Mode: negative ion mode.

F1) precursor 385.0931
75.0088	64	C2H3O3-
93.0346	27	C6H5O-
119.0503	16	C8H7O-
143.0504	18	C10H7O-
163.0400	9	C9H7O3-
211.0764	22	C14H11O2- (loss of C6H6O6)
265.0871	30	C17H13O3- (loss of C3H4O5)
309.0770	14	C18H13O5- (loss of C2H4O3)
327.0874	100	C18H15O6- (loss of C2H2O2)
328.0911	13
-> Likely formula C20H18O8 ([M-H]-, ion C20H17O8-). Energy setting: 27.5.
Ranked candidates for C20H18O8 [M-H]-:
  0.12 O=C(O)COC(=O)C1C(c2ccc(O)cc2)C(C(=O)O)C1c1ccc(O)cc1 (in silico)
  0.88 something else

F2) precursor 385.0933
75.0088	100	C2H3O3-
119.0503	20	C8H7O-
145.0296	21	C9H5O2-
163.0402	12	C9H7O3-
181.0511	8	C9H9O4-
181.0868	5
211.0766	8	C14H11O2- (loss of C6H6O6)
237.0923	7	C16H13O2- (loss of C4H4O6)
265.0872	9	C17H13O3- (loss of C3H4O5)
327.0875	17	C18H15O6- (loss of C2H2O2)
-> Likely formula C20H18O8 ([M-H]-, ion C20H17O8-). Energy setting: 27.5.
Ranked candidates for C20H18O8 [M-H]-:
  0.12 O=C(O)COC(=O)C1C(c2ccc(O)cc2)C(C(=O)O)C1c1ccc(O)cc1 (in silico)
  0.88 something else

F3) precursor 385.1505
59.0138	100	C2H3O2-
75.0088	7	C2H3O3-
87.0087	3
119.0503	9	C8H7O-
145.0296	21	C9H5O2-
163.0400	4	C9H7O3-
171.1023	4	C9H15O3-
221.0459	5	C11H9O5- (loss of C7H16O4)
297.1700	6
385.1497	6	C18H25O9- (precursor)
-> Composition C18H25O9-; not identified further. Energy setting: 27.5.

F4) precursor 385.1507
59.0138	98	C2H3O2-
71.0139	16	C3H3O2-
89.0244	12	C3H5O3-
101.0246	9	C4H5O3-
113.0247	14	C5H5O3-
119.0502	12	C8H7O-
135.1182	19	C10H15-
161.0972	17	C11H13O-
179.1078	100	C11H15O2-
223.0977	53	C12H15O4- (loss of C6H10O5)
-> Likely formula C18H26O9 ([M-H]-, ion C18H25O9-). Energy setting: 27.5.

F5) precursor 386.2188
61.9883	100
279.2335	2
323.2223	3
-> Composition C19H32NO7-; not identified further. Energy setting: 27.5.

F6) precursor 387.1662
59.0138	91	C2H3O2-
71.0139	100	C3H3O2-
73.0295	17	C3H5O2-
85.0296	56	C4H5O2-
89.0245	31	C3H5O3-
95.0140	16	C5H3O2-
101.0245	30	C4H5O3-
113.0246	87	C5H5O3-
153.0922	22
387.1644	62	C18H27O9- (precursor)
-> Level 3: C18H28O9 | [M-H]- | 12:4+3O fatty acyl hexoside or isomer | O=C(O)CC1CCC(=O)C1CC=CCCOC1OC(CO)C(O)C(O)C1O. Energy setting: 27.5.

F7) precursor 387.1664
59.0139	74	C2H3O2-
71.0139	18	C3H3O2-
85.0297	4	C4H5O2-
89.0245	16	C3H5O3-
101.0245	12	C4H5O3-
113.0245	7	C5H5O3-
119.0351	6	C4H7O4-
163.1127	4	C11H15O-
207.1028	15	C12H15O3- (loss of C6H12O6)
387.1662	100	C18H27O9- (precursor)
-> Likely formula C18H28O9 ([M-H]-, ion C18H27O9-). Energy setting: 27.5.
Ranked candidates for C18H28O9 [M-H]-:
  0.30 12:4+3O fatty acyl hexoside, O=C(O)CC1CCC(=O)C1CC=CCCOC1OC(CO)C(O)C(O)C1O
  0.07 CC=CC(CC1C(=O)CCC1CC(=O)O)OC1OC(CO)C(O)C(O)C1O
  0.05 beta-Glucopyranosyl-11-hydroxyjasmonic acid, CC(C=CCC1C(=O)CCC1CC(=O)O)OC1OC(CO)C(O)C(O)C1O
  0.04 O=C(O)CC1CCC(=O)C1CC=CCCOC1C(CO)OC(O)C(O)C1O
  0.04 CCC=CCC1C(=O)CC(OC2OC(CO)C(O)C(O)C2O)C1CC(=O)O
  0.50 something else

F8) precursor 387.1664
59.0139	80	C2H3O2-
71.0139	17	C3H3O2-
85.0297	4	C4H5O2-
89.0245	17	C3H5O3-
101.0245	10	C4H5O3-
113.0246	7	C5H5O3-
119.0352	5	C4H7O4-
163.1132	7	C11H15O-
207.1028	15	C12H15O3- (loss of C6H12O6)
387.1662	100	C18H27O9- (precursor)
-> Likely formula C18H28O9 ([M-H]-, ion C18H27O9-). Energy setting: 27.5.
Ranked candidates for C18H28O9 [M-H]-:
  0.30 12:4+3O fatty acyl hexoside, O=C(O)CC1CCC(=O)C1CC=CCCOC1OC(CO)C(O)C(O)C1O
  0.07 CC=CC(CC1C(=O)CCC1CC(=O)O)OC1OC(CO)C(O)C(O)C1O
  0.05 beta-Glucopyranosyl-11-hydroxyjasmonic acid, CC(C=CCC1C(=O)CCC1CC(=O)O)OC1OC(CO)C(O)C(O)C1O
  0.04 O=C(O)CC1CCC(=O)C1CC=CCCOC1C(CO)OC(O)C(O)C1O
  0.04 CCC=CCC1C(=O)CC(OC2OC(CO)C(O)C(O)C2O)C1CC(=O)O
  0.50 something else

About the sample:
Species named by the depositors: Nephrolepis auriculata
Instrument: Q Exactive
Project: Reference metabolome of Nephrolepis auriculata, several tissues, redundant spectra removed
